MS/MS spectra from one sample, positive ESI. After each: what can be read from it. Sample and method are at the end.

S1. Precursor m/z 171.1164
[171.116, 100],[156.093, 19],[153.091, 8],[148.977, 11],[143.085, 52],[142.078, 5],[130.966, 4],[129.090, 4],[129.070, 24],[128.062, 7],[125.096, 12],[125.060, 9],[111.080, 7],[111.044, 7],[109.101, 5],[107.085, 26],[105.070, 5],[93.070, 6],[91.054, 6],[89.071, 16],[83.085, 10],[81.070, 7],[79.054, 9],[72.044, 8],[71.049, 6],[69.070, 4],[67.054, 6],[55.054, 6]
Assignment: Ion formula C13H15+; adduct and structure open. Retention 3.0 min.
Peak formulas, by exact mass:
- 171.116 = C13H15+ precursor
- 156.093 = C12H12+•
- 143.085 = C11H11+ (loss of C2H4)
- 129.070 = C10H9+ (loss of C3H6)
- 128.062 = C10H8+•
- 107.085 = C8H11+ (loss of C5H4)
- 105.070 = C8H9+ (loss of C5H6)
- 93.070 = C7H9+ (loss of C6H6)
- 91.054 = C7H7+ (loss of C6H8)
- 83.085 = C6H11+ (loss of C7H4)
- 81.070 = C6H9+ (loss of C7H6)
- 79.054 = C6H7+ (loss of C7H8)
- 69.070 = C5H9+
- 67.054 = C5H7+
- 55.054 = C4H7+

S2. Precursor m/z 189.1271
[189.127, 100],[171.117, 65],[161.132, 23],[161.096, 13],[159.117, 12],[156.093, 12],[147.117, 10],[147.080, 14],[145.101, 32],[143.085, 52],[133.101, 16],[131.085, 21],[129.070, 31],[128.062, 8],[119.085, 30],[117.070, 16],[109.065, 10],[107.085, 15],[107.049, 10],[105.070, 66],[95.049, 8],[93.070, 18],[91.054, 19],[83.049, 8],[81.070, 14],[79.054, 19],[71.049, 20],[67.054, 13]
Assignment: Ion formula C13H17O+; adduct and structure open. Retention 3.3 min.
Peak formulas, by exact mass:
- 189.127 = C13H17O+ precursor
- 171.117 = C13H15+ (loss of H2O)
- 161.132 = C12H17+ (loss of CO)
- 161.096 = C11H13O+ (loss of C2H4)
- 159.117 = C12H15+ (loss of CH2O)
- 156.093 = C12H12+•
- 147.117 = C11H15+ (loss of C2H2O)
- 147.080 = C10H11O+ (loss of C3H6)
- 145.101 = C11H13+ (loss of C2H4O)
- 143.085 = C11H11+ (loss of C2H6O)
- 133.101 = C10H13+ (loss of C3H4O)
- 131.085 = C10H11+ (loss of C3H6O)
- 129.070 = C10H9+ (loss of C3H8O)
- 128.062 = C10H8+•
- 119.085 = C9H11+ (loss of C4H6O)
- 117.070 = C9H9+ (loss of C4H8O)
- 109.065 = C7H9O+ (loss of C6H8)
- 107.085 = C8H11+ (loss of C5H6O)
- 107.049 = C7H7O+ (loss of C6H10)
- 105.070 = C8H9+ (loss of C5H8O)
- 95.049 = C6H7O+ (loss of C7H10)
- 93.070 = C7H9+ (loss of C6H8O)
- 91.054 = C7H7+ (loss of C6H10O)
- 83.049 = C5H7O+
- 81.070 = C6H9+
- 79.054 = C6H7+
- 71.049 = C4H7O+
- 67.054 = C5H7+

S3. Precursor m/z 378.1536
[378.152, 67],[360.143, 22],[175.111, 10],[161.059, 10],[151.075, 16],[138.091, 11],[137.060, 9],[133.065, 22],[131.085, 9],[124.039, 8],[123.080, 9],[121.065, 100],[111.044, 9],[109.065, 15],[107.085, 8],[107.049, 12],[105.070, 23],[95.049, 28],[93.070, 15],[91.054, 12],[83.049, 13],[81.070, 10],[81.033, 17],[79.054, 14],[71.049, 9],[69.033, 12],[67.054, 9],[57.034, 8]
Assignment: Tentative composition C19H24NO7+. Retention 3.2 min.
Peak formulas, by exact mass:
- 378.152 = C19H24NO7+ precursor
- 360.143 = C19H22NO6+ (loss of H2O)
- 175.111 = C12H15O+
- 161.059 = C10H9O2+
- 151.075 = C9H11O2+
- 138.091 = C8H12NO+
- 137.060 = C8H9O2+
- 133.065 = C9H9O+
- 131.085 = C10H11+
- 124.039 = C6H6NO2+
- 123.080 = C8H11O+
- 121.065 = C8H9O+
- 111.044 = C6H7O2+
- 109.065 = C7H9O+
- 107.085 = C8H11+
- 107.049 = C7H7O+
- 105.070 = C8H9+
- 95.049 = C6H7O+
- 93.070 = C7H9+
- 91.054 = C7H7+
- 83.049 = C5H7O+
- 81.070 = C6H9+
- 81.033 = C5H5O+
- 79.054 = C6H7+
- 71.049 = C4H7O+
- 69.033 = C4H5O+
- 67.054 = C5H7+
- 57.034 = C3H5O+

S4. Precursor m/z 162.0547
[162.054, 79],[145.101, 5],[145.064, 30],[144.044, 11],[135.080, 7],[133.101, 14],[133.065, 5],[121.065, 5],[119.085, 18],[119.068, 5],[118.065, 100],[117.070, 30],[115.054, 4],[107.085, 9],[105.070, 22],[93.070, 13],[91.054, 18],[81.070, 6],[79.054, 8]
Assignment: Ion formula C9H8NO2+; adduct and structure open. Retention 3.1 min.
Peak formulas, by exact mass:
- 162.054 = C9H8NO2+ precursor
- 144.044 = C9H6NO+ (loss of H2O)
- 118.065 = C8H8N+ (loss of CO2)
- 91.054 = C7H7+ (loss of C2HNO2)
- 79.054 = C6H7+ (loss of C3HNO2)

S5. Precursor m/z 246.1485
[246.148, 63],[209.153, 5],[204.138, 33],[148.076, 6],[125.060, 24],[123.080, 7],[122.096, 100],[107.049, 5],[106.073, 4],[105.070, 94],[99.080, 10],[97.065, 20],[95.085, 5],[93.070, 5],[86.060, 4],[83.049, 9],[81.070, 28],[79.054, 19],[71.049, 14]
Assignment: Likely formula C15H19NO2 ([M+H]+, ion C15H20NO2+). Retention 3.3 min.
Peak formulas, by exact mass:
- 246.148 = C15H20NO2+ precursor
- 204.138 = C13H18NO+ (loss of C2H2O)
- 148.076 = C9H10NO+ (loss of C6H10O)
- 125.060 = C7H9O2+
- 123.080 = C8H11O+
- 122.096 = C8H12N+
- 107.049 = C7H7O+
- 105.070 = C8H9+
- 99.080 = C6H11O+
- 97.065 = C6H9O+
- 95.085 = C7H11+
- 93.070 = C7H9+
- 86.060 = C4H8NO+
- 83.049 = C5H7O+
- 81.070 = C6H9+
- 79.054 = C6H7+
- 71.049 = C4H7O+

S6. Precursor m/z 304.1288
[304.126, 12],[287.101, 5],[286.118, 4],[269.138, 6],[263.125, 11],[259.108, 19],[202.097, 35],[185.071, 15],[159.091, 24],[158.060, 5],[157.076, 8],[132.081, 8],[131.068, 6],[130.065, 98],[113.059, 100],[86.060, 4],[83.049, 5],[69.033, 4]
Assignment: Ion formula C15H18N3O4+; adduct and structure open. Retention 3.2 min.
Peak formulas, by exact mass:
- 304.126 = C15H18N3O4+ precursor
- 286.118 = C15H16N3O3+ (loss of H2O)
- 263.125 = C13H17N3O3+•
- 259.108 = C14H15N2O3+ (loss of CH3NO)
- 202.097 = C11H12N3O+
- 185.071 = C11H9N2O+
- 159.091 = C10H11N2+
- 158.060 = C10H8NO+
- 157.076 = C10H9N2+
- 132.081 = C9H10N+
- 130.065 = C9H8N+
- 113.059 = C6H9O2+
- 86.060 = C4H8NO+
- 83.049 = C5H7O+
- 69.033 = C4H5O+

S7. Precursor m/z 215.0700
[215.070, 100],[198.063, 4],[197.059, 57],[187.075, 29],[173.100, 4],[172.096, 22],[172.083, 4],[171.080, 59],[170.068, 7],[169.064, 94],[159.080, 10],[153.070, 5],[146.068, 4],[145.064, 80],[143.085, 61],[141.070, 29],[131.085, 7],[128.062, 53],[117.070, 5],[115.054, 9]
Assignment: Ion formula C13H11O3+; adduct and structure open. Retention 3.2 min.
Peak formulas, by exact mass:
- 215.070 = C13H11O3+ precursor
- 197.059 = C13H9O2+ (loss of H2O)
- 187.075 = C12H11O2+ (loss of CO)
- 171.080 = C12H11O+ (loss of CO2)
- 169.064 = C12H9O+ (loss of CH2O2)
- 159.080 = C11H11O+ (loss of C2O2)
- 153.070 = C12H9+ (loss of CH2O3)
- 145.064 = C10H9O+ (loss of C3H2O2)
- 143.085 = C11H11+ (loss of C2O3)
- 141.070 = C11H9+ (loss of C2H2O3)
- 131.085 = C10H11+ (loss of C3O3)
- 128.062 = C10H8+•
- 117.070 = C9H9+ (loss of C4H2O3)
- 115.054 = C9H7+

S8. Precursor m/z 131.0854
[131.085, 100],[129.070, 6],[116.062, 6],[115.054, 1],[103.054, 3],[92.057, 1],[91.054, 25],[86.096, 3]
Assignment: Formula only (level 4): ion C10H11+; adduct uncertain. Retention 3.1 min.
Peak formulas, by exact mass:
- 131.085 = C10H11+ precursor
- 116.062 = C9H8+•
- 115.054 = C9H7+ (loss of CH4)
- 103.054 = C8H7+ (loss of C2H4)
- 91.054 = C7H7+ (loss of C3H4)

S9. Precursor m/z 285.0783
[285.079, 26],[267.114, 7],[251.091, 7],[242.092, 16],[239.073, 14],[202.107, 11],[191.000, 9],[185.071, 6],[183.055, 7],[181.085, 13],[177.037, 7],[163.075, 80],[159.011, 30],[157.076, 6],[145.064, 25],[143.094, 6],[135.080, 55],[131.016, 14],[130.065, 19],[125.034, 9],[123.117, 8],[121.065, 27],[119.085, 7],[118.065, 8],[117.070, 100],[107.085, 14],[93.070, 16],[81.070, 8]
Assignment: Ion formula C13H17O5S+; adduct and structure open. Retention 3.0 min.
Peak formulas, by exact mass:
- 285.079 = C13H17O5S+ precursor
- 251.091 = C13H15O5+ (loss of H2S)
- 239.073 = C12H15O3S+ (loss of CH2O2)
- 191.000 = C6H7O5S+ (loss of C7H10)
- 181.085 = C10H13O3+
- 177.037 = C10H9OS+
- 163.075 = C10H11O2+
- 159.011 = C6H7O3S+
- 145.064 = C10H9O+
- 135.080 = C9H11O+
- 131.016 = C5H7O2S+
- 123.117 = C9H15+
- 121.065 = C8H9O+
- 119.085 = C9H11+
- 117.070 = C9H9+
- 107.085 = C8H11+
- 93.070 = C7H9+
- 81.070 = C6H9+

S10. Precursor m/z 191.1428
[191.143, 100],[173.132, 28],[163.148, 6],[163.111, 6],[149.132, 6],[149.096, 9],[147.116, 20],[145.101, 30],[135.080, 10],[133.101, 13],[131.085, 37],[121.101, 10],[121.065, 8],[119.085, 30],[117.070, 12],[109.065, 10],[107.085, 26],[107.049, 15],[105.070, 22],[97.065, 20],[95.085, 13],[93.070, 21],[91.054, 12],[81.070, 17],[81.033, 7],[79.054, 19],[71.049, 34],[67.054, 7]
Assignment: Ion formula C13H19O+; adduct and structure open. Retention 3.1 min.
Peak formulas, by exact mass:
- 191.143 = C13H19O+ precursor
- 173.132 = C13H17+ (loss of H2O)
- 163.148 = C12H19+ (loss of CO)
- 163.111 = C11H15O+ (loss of C2H4)
- 149.132 = C11H17+ (loss of C2H2O)
- 149.096 = C10H13O+ (loss of C3H6)
- 147.116 = C11H15+ (loss of C2H4O)
- 145.101 = C11H13+ (loss of C2H6O)
- 135.080 = C9H11O+ (loss of C4H8)
- 133.101 = C10H13+ (loss of C3H6O)
- 131.085 = C10H11+ (loss of C3H8O)
- 121.065 = C8H9O+ (loss of C5H10)
- 119.085 = C9H11+ (loss of C4H8O)
- 117.070 = C9H9+ (loss of C4H10O)
- 109.065 = C7H9O+ (loss of C6H10)
- 107.085 = C8H11+ (loss of C5H8O)
- 107.049 = C7H7O+ (loss of C6H12)
- 105.070 = C8H9+ (loss of C5H10O)
- 97.065 = C6H9O+ (loss of C7H10)
- 95.085 = C7H11+ (loss of C6H8O)
- 93.070 = C7H9+ (loss of C6H10O)
- 91.054 = C7H7+
- 81.070 = C6H9+
- 81.033 = C5H5O+
- 79.054 = C6H7+
- 71.049 = C4H7O+
- 67.054 = C5H7+

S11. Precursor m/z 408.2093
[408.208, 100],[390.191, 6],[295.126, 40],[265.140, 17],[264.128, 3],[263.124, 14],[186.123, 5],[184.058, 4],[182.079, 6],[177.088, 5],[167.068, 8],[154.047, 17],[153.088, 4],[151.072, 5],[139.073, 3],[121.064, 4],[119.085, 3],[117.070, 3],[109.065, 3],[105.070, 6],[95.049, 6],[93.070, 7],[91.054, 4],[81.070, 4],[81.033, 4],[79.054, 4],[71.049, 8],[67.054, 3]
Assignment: Likely formula C18H31N3O6 ([M+Na]+, ion C18H31N3NaO6+). Retention 3.2 min.
Peak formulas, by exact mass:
- 408.208 = C18H31N3NaO6+ precursor
- 295.126 = C12H20N2NaO5+
- 265.140 = C13H22NaO4+
- 263.124 = C10H19N2O6+
- 186.123 = C8H16N3O2+
- 184.058 = C6H11NNaO4+
- 182.079 = C7H13NNaO3+
- 177.088 = C9H14NaO2+
- 167.068 = C7H12NaO3+
- 154.047 = C5H9NNaO3+
- 153.088 = C7H14NaO2+
- 139.073 = C6H12NaO2+
- 121.064 = C8H9O+
- 119.085 = C9H11+
- 117.070 = C9H9+
- 109.065 = C7H9O+
- 105.070 = C8H9+
- 95.049 = C6H7O+
- 93.070 = C7H9+
- 91.054 = C7H7+
- 81.070 = C6H9+
- 81.033 = C5H5O+
- 79.054 = C6H7+
- 71.049 = C4H7O+
- 67.054 = C5H7+

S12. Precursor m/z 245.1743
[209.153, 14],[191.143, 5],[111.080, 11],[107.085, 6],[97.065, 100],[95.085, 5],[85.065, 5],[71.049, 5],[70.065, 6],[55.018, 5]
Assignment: Likely formula C13H24O4 ([M+H]+, ion C13H25O4+). Retention 3.0 min.
Peak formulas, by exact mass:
- 209.153 = C13H21O2+ (loss of 2 H2O)
- 191.143 = C13H19O+ (loss of 3 H2O)
- 111.080 = C7H11O+
- 107.085 = C8H11+
- 97.065 = C6H9O+
- 95.085 = C7H11+
- 85.065 = C5H9O+
- 71.049 = C4H7O+
- 55.018 = C3H3O+

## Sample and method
Organism: Alternaria
Acquired on: Q Exactive
Study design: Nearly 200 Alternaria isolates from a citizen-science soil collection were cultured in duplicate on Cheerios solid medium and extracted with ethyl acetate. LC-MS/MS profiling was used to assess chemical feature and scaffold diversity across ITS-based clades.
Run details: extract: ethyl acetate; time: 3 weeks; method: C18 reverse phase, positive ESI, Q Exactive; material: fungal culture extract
Title: Chemical and Genetic Fungal Diversity
Tags: LCMS, ALTERNARIA
